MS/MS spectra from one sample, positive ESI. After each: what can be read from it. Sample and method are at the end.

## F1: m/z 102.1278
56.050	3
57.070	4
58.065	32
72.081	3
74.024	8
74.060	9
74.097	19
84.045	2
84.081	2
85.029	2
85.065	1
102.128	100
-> Ion C6H16N+, likely [M+H]+ of C6H15N; structure open. Estimated probability 0.97. It comes off at 9.4 min.
Chance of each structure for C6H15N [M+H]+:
- Triethylamine, CCN(CC)CC: 56%
- hexylamine, CCCCCCN: 4%
- none of these: 40%

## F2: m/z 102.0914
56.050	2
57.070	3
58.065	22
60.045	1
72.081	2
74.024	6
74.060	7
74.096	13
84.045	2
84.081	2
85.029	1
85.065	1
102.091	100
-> Ion formula C5H12NO+; adduct and structure open. Estimated probability 1.00. It comes off at 9.5 min.

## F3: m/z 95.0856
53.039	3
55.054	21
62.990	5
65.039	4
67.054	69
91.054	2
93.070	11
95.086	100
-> Ion formula C7H11+; adduct and structure open. Estimated probability 1.00. It comes off at 9.5 min.

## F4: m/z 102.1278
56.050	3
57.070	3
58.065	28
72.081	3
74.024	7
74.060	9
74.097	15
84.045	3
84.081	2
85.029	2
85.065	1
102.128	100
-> Ion C6H16N+, likely [M+H]+ of C6H15N; structure open. Likely class: Organonitrogen compounds. Estimated probability 0.98. It comes off at 9.6 min.
Chance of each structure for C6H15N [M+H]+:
- Triethylamine, CCN(CC)CC: 56%
- hexylamine, CCCCCCN: 4%
- none of these: 40%

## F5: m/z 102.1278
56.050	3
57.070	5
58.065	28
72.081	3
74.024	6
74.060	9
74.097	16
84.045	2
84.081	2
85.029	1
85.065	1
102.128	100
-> Ion C6H16N+, likely [M+H]+ of C6H15N; structure open. Likely class: Organonitrogen compounds. Estimated probability 0.97. It comes off at 9.7 min.
Chance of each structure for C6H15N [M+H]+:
- Triethylamine, CCN(CC)CC: 56%
- hexylamine, CCCCCCN: 4%
- none of these: 40%

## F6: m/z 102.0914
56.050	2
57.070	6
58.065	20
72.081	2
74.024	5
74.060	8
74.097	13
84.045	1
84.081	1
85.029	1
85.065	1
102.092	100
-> Ion formula C5H12NO+; adduct and structure open. Estimated probability 1.00. It comes off at 9.9 min.

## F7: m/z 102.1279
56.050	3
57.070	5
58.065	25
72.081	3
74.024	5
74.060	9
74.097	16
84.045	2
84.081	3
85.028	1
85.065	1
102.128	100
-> Ion C6H16N+, likely [M+H]+ of C6H15N; structure open. Likely class: Organonitrogen compounds. Estimated probability 0.97. It comes off at 9.9 min.
Chance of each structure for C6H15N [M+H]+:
- Triethylamine, CCN(CC)CC: 56%
- hexylamine, CCCCCCN: 4%
- none of these: 40%

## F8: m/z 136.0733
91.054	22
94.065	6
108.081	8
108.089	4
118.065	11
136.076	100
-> Ion formula C8H10NO+; adduct and structure open. Estimated probability 0.92. It comes off at 9.9 min.

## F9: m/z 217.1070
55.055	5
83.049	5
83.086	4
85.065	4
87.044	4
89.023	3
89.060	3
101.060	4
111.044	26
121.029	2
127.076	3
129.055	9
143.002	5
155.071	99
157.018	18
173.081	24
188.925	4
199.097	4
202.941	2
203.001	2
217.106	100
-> Ion formula C10H17O5+; adduct and structure open. Estimated probability 0.95. It comes off at 10.0 min.

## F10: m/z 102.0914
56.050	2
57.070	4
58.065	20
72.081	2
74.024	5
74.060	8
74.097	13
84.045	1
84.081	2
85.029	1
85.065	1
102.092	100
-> Ion formula C5H12NO+; adduct and structure open. Estimated probability 1.00. It comes off at 10.0 min.

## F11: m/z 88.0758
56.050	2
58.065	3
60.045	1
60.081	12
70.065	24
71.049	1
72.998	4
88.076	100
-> Ion C4H10NO+, likely [M+H]+ of C4H9NO; structure open. Estimated probability 0.79. It comes off at 10.1 min.
Chance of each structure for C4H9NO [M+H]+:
- 2-methylazetidin-2-ol, CC1(O)CCN1: 4%
- 3-aminobut-3-en-2-ol, C=C(N)C(C)O: 4%
- 1-imino-2-methylpropan-2-ol, CC(C)(O)C=N: 3%
- none of these: 89%

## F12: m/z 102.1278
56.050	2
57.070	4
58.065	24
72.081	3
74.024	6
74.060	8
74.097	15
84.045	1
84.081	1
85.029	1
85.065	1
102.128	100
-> Ion C6H16N+, likely [M+H]+ of C6H15N; structure open. Likely class: Organonitrogen compounds. Estimated probability 0.97. It comes off at 10.1 min.
Chance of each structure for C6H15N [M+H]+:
- Triethylamine, CCN(CC)CC: 56%
- hexylamine, CCCCCCN: 4%
- none of these: 40%

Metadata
MS platform: Q Exactive HF
Preparation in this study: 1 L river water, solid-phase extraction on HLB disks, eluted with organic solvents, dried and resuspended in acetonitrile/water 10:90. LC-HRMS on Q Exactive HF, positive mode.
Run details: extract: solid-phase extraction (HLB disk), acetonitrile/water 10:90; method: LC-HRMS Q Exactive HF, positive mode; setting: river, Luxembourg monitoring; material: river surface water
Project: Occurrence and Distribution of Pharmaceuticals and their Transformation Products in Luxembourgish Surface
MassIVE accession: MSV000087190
